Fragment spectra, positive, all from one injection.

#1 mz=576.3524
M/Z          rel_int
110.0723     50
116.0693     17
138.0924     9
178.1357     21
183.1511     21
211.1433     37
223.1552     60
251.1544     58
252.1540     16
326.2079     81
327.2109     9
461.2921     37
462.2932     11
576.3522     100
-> Peaks explained: 251.1544 C17H19N2+, 211.1433 C11H19N2O2+. C28H46N7O6+; most likely C28H45N7O6 as [M+H]+. No structure assigned. Likely class: Polypeptides. Retention time: 11.2 min.
Chance of each structure for C28H45N7O6 [M+H]+: CC(C)CC(NC(=O)C1CCCN1C(=O)C(CC(C)C)NC(=O)C(N)Cc1cnc[nH]1)C(=O)N1CCCC1C(=O)O (13%); CCC(C)C(NC(=O)C1CCCN1C(=O)C(NC(=O)C(N)Cc1cnc[nH]1)C(C)CC)C(=O)N1CCCC1C(=O)O (in silico) (4%); CCC(C)C(NC(=O)C(N)Cc1cnc[nH]1)C(=O)N1CCCC1C(=O)NC(CC(C)C)C(=O)N1CCCC1C(=O)O (in silico) (3%); not listed (80%)

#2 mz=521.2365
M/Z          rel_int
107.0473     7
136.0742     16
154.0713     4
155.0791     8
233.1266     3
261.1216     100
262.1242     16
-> Main product ions: 261.1216 C14H17N2O3+, 154.0713 C4H12NO5+. The ion is C28H33N4O6+. Likely class: Carboxylic acids and derivatives. Retention time: 1.4 min.

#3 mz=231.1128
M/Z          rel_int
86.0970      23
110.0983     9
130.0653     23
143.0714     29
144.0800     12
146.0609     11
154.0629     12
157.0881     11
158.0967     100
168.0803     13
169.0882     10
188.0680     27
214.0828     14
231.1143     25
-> Diagnostic: 130.0653 indolylmethyl (quinolinium). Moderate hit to Tetrahydroharman-3-carboxylic acid, CC1NC(C(=O)O)Cc2c1[nH]c1ccccc21; C13H14N2O2 as [M+H]+. The formula is firmer than the structure. Compound class: Alkaloids and derivatives > Harmala alkaloids. Retention time: 1.7 min.

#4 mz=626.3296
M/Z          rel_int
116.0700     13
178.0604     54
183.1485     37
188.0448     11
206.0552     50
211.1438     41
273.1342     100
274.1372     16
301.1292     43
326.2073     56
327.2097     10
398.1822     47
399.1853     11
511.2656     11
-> Peaks explained: 398.1822 C20H24N5O4+, 211.1438 C11H19N2O2+, 206.0552 C9H8N3O3+, 183.1485 C10H19N2O+, 178.0604 C8H8N3O2+, 116.0700 C5H10NO2+. C31H44N7O7+; most likely C31H43N7O7 as [M+H]+. No structure assigned. Retention time: 3.1 min.

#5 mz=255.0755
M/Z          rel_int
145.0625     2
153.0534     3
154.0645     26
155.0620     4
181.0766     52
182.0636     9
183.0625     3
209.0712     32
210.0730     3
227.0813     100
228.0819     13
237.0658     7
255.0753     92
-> Assigned ions: 227.0813 C13H11N2O2+, 209.0712 C13H9N2O+, 181.0766 C12H9N2+. C14H11N2O3+; most likely C14H10N2O3 as [M+H]+. No structure assigned. Retention time: 3.2 min.
Chance of each structure for C14H10N2O3 [M+H]+: 9H-Pyrido(3,4-b)indole-3-carboxylic acid, 1-acetyl-, CC(=O)c1nc(C(=O)O)cc2c1[nH]c1ccccc12 (15%); O=C(O)c1cc2c([nH]c3ccccc32)c(C=CO)n1 (in silico) (10%); not listed (75%)

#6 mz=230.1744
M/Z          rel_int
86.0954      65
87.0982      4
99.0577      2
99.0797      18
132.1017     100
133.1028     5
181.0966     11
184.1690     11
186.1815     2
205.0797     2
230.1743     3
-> C12H24NO3+; most likely C12H23NO3 as [M+H]+. No structure assigned. Likely class: Carboxylic acids and derivatives. Retention time: 3.2 min.

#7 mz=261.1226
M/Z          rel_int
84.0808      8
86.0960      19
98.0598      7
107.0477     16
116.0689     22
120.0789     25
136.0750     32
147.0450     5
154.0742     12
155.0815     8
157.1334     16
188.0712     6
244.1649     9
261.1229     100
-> Main product ions: 136.0750 C8H10NO+, 120.0789 C8H10N+, 116.0689 C5H10NO2+. The ion is C14H17N2O3+. Retention time: 1.7 min.

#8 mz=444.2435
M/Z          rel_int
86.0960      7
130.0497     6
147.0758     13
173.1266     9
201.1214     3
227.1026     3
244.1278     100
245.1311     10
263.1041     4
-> Peaks explained: 244.1278 C10H18N3O4+, 147.0758 C5H11N2O3+, 130.0497 C5H8NO3+, 86.0960 C5H12N+. C19H34N5O7+; most likely C19H33N5O7 as [M+H]+. No structure assigned. Retention time: 1.2 min.
Chance of each structure for C19H33N5O7 [M+H]+: CCC(C)C(NC(=O)C(N)CO)C(=O)N1CCCC1C(=O)NC(CCC(N)=O)C(=O)O (in silico) (13%); CC(C)CC(NC(=O)C(N)CO)C(=O)N1CCCC1C(=O)NC(CCC(N)=O)C(=O)O (in silico) (6%); not listed (81%)

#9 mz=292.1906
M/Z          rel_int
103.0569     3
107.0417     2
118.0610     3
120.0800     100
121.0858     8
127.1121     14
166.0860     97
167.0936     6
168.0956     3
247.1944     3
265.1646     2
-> Marker ions: 120.0800 phenylalanine immonium. [M+H]+ of C17H25NO3. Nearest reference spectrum Phe-C8:0, CCCCCCCC(=O)NC(Cc1ccccc1)C(=O)O; the fit is partial, so an isomer is as likely. Retention time: 3.9 min.

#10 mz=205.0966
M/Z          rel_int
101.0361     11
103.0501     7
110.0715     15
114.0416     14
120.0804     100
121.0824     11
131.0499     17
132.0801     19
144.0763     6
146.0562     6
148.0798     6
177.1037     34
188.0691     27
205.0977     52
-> Peaks explained: 188.0691 C11H10NO2+, 132.0801 C9H10N+, 120.0804 C8H10N+. The ion is C11H13N2O2+. Retention time: 1.4 min.
Chance of each structure for C11H12N2O2 [M+H]+: O=C1CNC(=O)C(Cc2ccccc2)N1 (25%); not listed (75%)

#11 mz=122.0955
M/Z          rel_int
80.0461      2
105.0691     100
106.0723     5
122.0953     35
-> The ion is C8H12N+. Likely class: Benzene and substituted derivatives. Retention time: 1.2 min.

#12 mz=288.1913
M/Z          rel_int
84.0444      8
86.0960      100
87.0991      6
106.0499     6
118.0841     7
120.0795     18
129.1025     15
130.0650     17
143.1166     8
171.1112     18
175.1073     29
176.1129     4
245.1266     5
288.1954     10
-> Main product ions: 175.1073 C7H15N2O3+, 120.0795 C8H10N+, 86.0960 C5H12N+. C13H26N3O4+; most likely C13H25N3O4 as [M+H]+. No structure assigned. Likely class: Polypeptides. Retention time: 2.1 min.
Chance of each structure for C13H25N3O4 [M+H]+: Leu-Gly-Val, CC(C)CC(N)C(=O)NCC(=O)NC(C(=O)O)C(C)C (28%); Ile-Gly-Val, CCC(C)C(N)C(=O)NCC(=O)NC(C(=O)O)C(C)C (17%); not listed (55%)

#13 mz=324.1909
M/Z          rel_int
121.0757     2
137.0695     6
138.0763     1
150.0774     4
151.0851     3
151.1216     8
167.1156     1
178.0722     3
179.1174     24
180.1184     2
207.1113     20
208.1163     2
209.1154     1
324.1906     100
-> Fragment formulas: 207.1113 C11H15N2O2+, 179.1174 C10H15N2O+, 151.1216 C9H15N2+, 137.0695 C7H9N2O+. C16H26N3O4+; most likely C16H25N3O4 as [M+H]+. No structure assigned. Likely class: Carboxylic acids and derivatives. Retention time: 3.0 min.

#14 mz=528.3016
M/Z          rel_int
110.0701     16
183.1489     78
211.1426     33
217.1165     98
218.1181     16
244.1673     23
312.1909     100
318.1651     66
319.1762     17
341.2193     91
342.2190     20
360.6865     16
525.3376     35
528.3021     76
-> Peaks explained: 318.1651 C13H24N3O6+, 312.1909 C15H26N3O4+, 211.1426 C11H19N2O2+, 183.1489 C10H19N2O+. C24H42N5O8+; most likely C24H41N5O8 as [M+H]+. No structure assigned. Retention time: 1.6 min.
Chance of each structure for C24H41N5O8 [M+H]+: CCC(C)C(NC(=O)C1CCCN1)C(=O)NC(C(=O)N1CCCC1C(=O)NC(C(=O)O)C(C)O)C(C)O (in silico) (8%); CC(C)CC(NC(=O)C1CCCN1)C(=O)NC(C(=O)N1CCCC1C(=O)NC(C(=O)O)C(C)O)C(C)O (in silico) (5%); not listed (87%)

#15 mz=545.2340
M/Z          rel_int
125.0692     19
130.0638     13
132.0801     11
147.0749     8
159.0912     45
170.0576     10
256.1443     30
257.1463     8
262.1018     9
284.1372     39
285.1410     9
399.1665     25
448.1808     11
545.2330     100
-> Fragments: 256.1443 C15H18N3O+, 159.0912 C10H11N2+. C25H33N6O8+; most likely C25H32N6O8 as [M+H]+. No structure assigned. Likely class: Polypeptides. Retention time: 1.3 min.
Chance of each structure for C25H32N6O8 [M+H]+: NC(=O)CCC(NC(=O)C(CC(=O)O)NC(=O)C(Cc1c[nH]c2ccccc12)NC(=O)C1CCCN1)C(=O)O (in silico) (21%); not listed (79%)

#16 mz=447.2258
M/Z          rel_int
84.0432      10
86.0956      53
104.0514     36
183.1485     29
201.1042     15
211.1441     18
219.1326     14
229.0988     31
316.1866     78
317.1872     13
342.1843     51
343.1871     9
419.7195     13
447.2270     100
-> Assigned ions: 342.1843 C16H28N3O3S+, 183.1485 C10H19N2O+, 104.0514 C4H10NS+, 86.0956 C5H12N+. C19H35N4O6S+; most likely C19H34N4O6S as [M+H]+. No structure assigned. Retention time: 2.1 min.
Chance of each structure for C19H34N4O6S [M+H]+: CSCCC(N)C(=O)N1CCCC1C(=O)NC(CC(C)C)C(=O)NC(CO)C(=O)O (in silico) (8%); CCC(C)C(NC(=O)C1CCCN1C(=O)C(N)CCSC)C(=O)NC(CO)C(=O)O (in silico) (7%); not listed (85%)

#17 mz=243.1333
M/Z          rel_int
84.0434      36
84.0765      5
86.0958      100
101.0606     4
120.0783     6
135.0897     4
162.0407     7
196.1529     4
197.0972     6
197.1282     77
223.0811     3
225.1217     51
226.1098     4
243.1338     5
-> C11H19N2O4+; most likely C11H18N2O4 as [M+H]+. No structure assigned. Likely class: Carboxylic acids and derivatives. Retention time: 2.0 min.
Chance of each structure for C11H18N2O4 [M+H]+: 3-(5-butan-2-yl-3,6-dioxopiperazin-2-yl)propanoic acid, CCC(C)C1NC(=O)C(CCC(=O)O)NC1=O (7%); PyroglutamylIsoleucine, CCC(C)C(NC(=O)C1CCC(=O)N1)C(=O)O (6%); Pyroglutamylleucine, CC(C)CC(NC(=O)C1CCC(=O)N1)C(=O)O (5%); not listed (82%)

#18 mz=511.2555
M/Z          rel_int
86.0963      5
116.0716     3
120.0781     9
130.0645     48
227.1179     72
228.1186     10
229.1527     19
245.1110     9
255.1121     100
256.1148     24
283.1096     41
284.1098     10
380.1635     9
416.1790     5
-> Assigned ions: 284.1098 C13H18NO6+, 283.1096 C16H15N2O3+, 255.1121 C15H15N2O2+, 229.1527 C11H21N2O3+, 227.1179 C14H15N2O+, 130.0645 C9H8N+. C27H35N4O6+; most likely C27H34N4O6 as [M+H]+. No structure assigned. Retention time: 3.1 min.

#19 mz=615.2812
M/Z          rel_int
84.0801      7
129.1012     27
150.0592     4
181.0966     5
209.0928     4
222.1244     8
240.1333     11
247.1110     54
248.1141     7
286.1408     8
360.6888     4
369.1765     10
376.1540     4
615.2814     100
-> Main product ions: 240.1333 C11H18N3O3+, 129.1012 C6H13N2O+, 84.0801 C5H10N+. C26H43N6O9S+; most likely C26H42N6O9S as [M+H]+. No structure assigned. Retention time: 1.4 min.
Chance of each structure for C26H42N6O9S [M+H]+: CSCCC(NC(=O)C1CCCN1C(=O)C(CCC(=O)O)NC(=O)C(CCCCN)NC(=O)C1CCC(=O)N1)C(=O)O (in silico) (23%); not listed (77%)

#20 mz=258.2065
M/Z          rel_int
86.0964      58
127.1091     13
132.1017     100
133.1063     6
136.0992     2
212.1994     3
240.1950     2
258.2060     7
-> Fragments: 132.1017 C6H14NO2+, 86.0964 C5H12N+. C14H28NO3+; most likely C14H27NO3 as [M+H]+. No structure assigned. Likely class: Carboxylic acids and derivatives. Retention time: 3.8 min.
Chance of each structure for C14H27NO3 [M+H]+: Leu-C8:0, CCCCCCCC(=O)NC(CC(C)C)C(=O)O (14%); 3-methyl-2-(octanoylamino)pentanoic acid, CCCCCCCC(=O)NC(C(=O)O)C(C)CC (in silico) (6%); not listed (80%)

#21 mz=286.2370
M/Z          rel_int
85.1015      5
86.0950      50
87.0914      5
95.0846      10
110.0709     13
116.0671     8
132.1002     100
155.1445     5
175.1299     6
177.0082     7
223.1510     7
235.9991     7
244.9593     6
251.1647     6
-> Main product ions: 132.1002 C6H14NO2+, 95.0846 C7H11+, 86.0950 C5H12N+. C16H32NO3+; most likely C16H31NO3 as [M+H]+. No structure assigned. Likely class: Carboxylic acids and derivatives. Retention time: 4.6 min.
Chance of each structure for C16H31NO3 [M+H]+: Leu-C10:0, CCCCCCCCCC(=O)NC(CC(C)C)C(=O)O (21%); 2-(decanoylamino)hexanoic acid, CCCCCCCCCC(=O)NC(CCCC)C(=O)O (9%); not listed (70%)

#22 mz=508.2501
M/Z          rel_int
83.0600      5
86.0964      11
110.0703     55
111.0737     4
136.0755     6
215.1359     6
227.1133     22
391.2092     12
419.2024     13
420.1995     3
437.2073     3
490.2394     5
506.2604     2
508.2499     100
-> Fragment formulas: 419.2024 C19H27N6O5+, 110.0703 C5H8N3+. C22H34N7O7+; most likely C22H33N7O7 as [M+H]+. No structure assigned. Retention time: 1.7 min.
Chance of each structure for C22H33N7O7 [M+H]+: CC(C)CC(NC(=O)CNC(=O)C1CCC(=O)N1)C(=O)NC(Cc1cnc[nH]1)C(=O)NC(C)C(=O)O (in silico) (7%); CCC(C)C(NC(=O)CNC(=O)C1CCC(=O)N1)C(=O)NC(Cc1cnc[nH]1)C(=O)NC(C)C(=O)O (in silico) (5%); not listed (88%)

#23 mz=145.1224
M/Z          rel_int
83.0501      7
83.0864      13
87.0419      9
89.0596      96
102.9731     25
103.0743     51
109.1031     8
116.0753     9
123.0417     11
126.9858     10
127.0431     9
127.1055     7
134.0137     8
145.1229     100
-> Fragments: 103.0743 C5H11O2+, 83.0864 C6H11+, 83.0501 C5H7O+. C8H17O2+; most likely C8H16O2 as [M+H]+. No structure assigned. Retention time: 3.5 min.
Chance of each structure for C8H16O2 [M+H]+: octanoate, CCCCCCCC(=O)O (46%); Methyl heptanoate, CCCCCCC(=O)OC (11%); Hexyl acetate, CCCCCCOC(C)=O (8%); not listed (35%)

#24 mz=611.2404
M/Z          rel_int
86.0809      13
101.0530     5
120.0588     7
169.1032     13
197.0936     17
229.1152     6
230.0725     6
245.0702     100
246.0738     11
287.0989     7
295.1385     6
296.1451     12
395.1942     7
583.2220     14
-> Level 4: C33H33F3N2O6 | [M+H]+. Retention time: 2.8 min.

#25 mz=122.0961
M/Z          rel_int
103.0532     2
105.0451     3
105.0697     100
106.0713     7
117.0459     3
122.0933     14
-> The ion is C8H12N+. Likely class: Benzene and substituted derivatives. Retention time: 1.7 min.

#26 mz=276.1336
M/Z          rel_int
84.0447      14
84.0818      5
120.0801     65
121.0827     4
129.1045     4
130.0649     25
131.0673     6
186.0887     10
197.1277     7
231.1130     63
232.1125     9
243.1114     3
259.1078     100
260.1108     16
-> Assigned ions: 259.1078 C14H15N2O3+, 120.0801 C8H10N+. The ion is C14H18N3O3+. Likely class: Carboxylic acids and derivatives. Retention time: 1.7 min.
Chance of each structure for C14H17N3O3 [M+H]+: Cyclo(S-Phe-S-Gln), NC(=O)CCC1NC(=O)C(Cc2ccccc2)NC1=O (30%); not listed (70%)

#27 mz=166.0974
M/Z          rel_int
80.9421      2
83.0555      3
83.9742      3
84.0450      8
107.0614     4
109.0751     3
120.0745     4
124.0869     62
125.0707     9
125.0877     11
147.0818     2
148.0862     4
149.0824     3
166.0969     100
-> Peaks explained: 125.0707 C6H9N2O+, 124.0869 C6H10N3+. C8H12N3O+; most likely C8H11N3O as [M+H]+. No structure assigned. Likely class: Organonitrogen compounds. Retention time: 9.0 min.
Chance of each structure for C8H11N3O [M+H]+: N-(4,6-dimethylpyrimidin-2-yl)acetamide, CC(=O)Nc1nc(C)cc(C)n1 (5%); N-(2,5-dimethylpyrimidin-4-yl)acetamide, CC(=O)Nc1nc(C)ncc1C (in silico) (5%); not listed (90%)

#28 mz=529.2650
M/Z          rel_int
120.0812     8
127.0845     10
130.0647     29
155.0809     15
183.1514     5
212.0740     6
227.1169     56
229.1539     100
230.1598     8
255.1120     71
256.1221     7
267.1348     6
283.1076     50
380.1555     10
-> The ion is C27H37N4O7+. Another ion of the same compound would help confirm this. Retention time: 3.1 min.

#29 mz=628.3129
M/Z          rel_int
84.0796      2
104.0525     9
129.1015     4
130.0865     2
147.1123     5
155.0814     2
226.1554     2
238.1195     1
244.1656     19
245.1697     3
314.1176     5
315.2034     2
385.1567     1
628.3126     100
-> C27H46N7O8S+; most likely C27H45N7O8S as [M+H]+. No structure assigned. Likely class: Polypeptides. Retention time: 1.4 min.
Chance of each structure for C27H45N7O8S [M+H]+: CSCCC(NC(=O)C(C)NC(=O)C1CCC(=O)N1)C(=O)NC(C)C(=O)N1CCCC1C(=O)NC(CCCCN)C(=O)O (in silico) (20%); not listed (80%)

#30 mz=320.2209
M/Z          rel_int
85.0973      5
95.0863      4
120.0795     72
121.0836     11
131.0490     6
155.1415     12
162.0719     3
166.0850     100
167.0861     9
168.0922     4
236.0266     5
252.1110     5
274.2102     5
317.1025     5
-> Fragments: 166.0850 C9H12NO2+, 155.1415 C10H19O+, 120.0795 C8H10N+. [M+H]+ of C19H29NO3. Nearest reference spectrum Phe-C10:0, CCCCCCCCCC(=O)NC(Cc1ccccc1)C(=O)O; the fit is partial, so an isomer is as likely. Retention time: 4.6 min.

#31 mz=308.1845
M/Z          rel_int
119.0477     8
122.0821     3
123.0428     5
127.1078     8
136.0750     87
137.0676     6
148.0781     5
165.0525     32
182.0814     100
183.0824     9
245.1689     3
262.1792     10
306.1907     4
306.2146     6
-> The precursor loses CH2O2 (formic acid (or H2O + CO)) to 262.1792. Characteristic ions: 136.0750 tyrosine immonium. Level 3: C17H25NO4 | [M+H]+ | Tyr-C8:0 or isomer | CCCCCCCC(=O)NC(Cc1ccc(O)cc1)C(=O)O. Retention time: 3.3 min.

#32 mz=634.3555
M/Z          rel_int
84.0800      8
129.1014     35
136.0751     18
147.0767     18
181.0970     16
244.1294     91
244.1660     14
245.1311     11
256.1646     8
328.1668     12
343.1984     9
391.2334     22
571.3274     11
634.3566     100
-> Assigned ions: 181.0970 C9H13N2O2+, 147.0767 C5H11N2O3+, 136.0751 C8H10NO+, 129.1014 C6H13N2O+. C30H48N7O8+; most likely C30H47N7O8 as [M+H]+. No structure assigned. Retention time: 1.5 min.
Chance of each structure for C30H47N7O8 [M+H]+: CC(C)C(NC(=O)C(CCCCN)NC(=O)C(N)Cc1ccc(O)cc1)C(=O)N1CCCC1C(=O)NC(CCC(N)=O)C(=O)O (in silico) (21%); CC(C)C(NC(=O)C(Cc1ccc(O)cc1)NC(=O)C(N)CCCCN)C(=O)N1CCCC1C(=O)NC(CCC(N)=O)C(=O)O (in silico) (4%); not listed (75%)

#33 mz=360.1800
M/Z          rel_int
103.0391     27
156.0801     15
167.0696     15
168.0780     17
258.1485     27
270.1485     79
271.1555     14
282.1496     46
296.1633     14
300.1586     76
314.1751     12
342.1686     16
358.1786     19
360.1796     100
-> Peaks explained: 300.1586 C18H22NO3+, 282.1496 C18H20NO2+, 270.1485 C17H20NO2+. C20H26NO5+; most likely C20H25NO5 as [M+H]+. No structure assigned. Retention time: 3.2 min.

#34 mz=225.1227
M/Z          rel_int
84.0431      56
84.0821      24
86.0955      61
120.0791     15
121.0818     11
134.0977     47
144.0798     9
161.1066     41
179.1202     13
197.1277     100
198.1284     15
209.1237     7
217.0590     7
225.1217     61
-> Peaks explained: 197.1277 C10H17N2O2+, 86.0955 C5H12N+, 84.0431 C4H6NO+. The ion is C11H17N2O3+. Retention time: 1.2 min.
Chance of each structure for C11H18N2O4 [M+H-H2O]+: Pyroglutamylleucine, CC(C)CC(NC(=O)C1CCC(=O)N1)C(=O)O (17%); CC(C)CC1NC(=O)C(CCC(=O)O)NC1=O (6%); 3-(5-butan-2-yl-3,6-dioxopiperazin-2-yl)propanoic acid, CCC(C)C1NC(=O)C(CCC(=O)O)NC1=O (4%); not listed (73%)

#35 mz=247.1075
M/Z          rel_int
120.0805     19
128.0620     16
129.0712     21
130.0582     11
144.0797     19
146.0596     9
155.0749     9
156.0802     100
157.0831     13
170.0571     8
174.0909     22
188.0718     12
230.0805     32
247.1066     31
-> Assigned ions: 230.0805 C13H12NO3+, 156.0802 C11H10N+. The ion is C13H15N2O3+. Retention time: 1.3 min.

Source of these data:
Species named by the depositors: Escherichia coli
Acquired on: maXis 4G
Preparation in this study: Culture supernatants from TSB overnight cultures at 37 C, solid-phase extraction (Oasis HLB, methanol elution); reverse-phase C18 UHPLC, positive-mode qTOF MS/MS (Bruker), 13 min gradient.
Extract: solid-phase extraction, methanol eluate
Material: culture supernatant
Medium: tryptic soy broth
Title: AMG Bloom Attack
MassIVE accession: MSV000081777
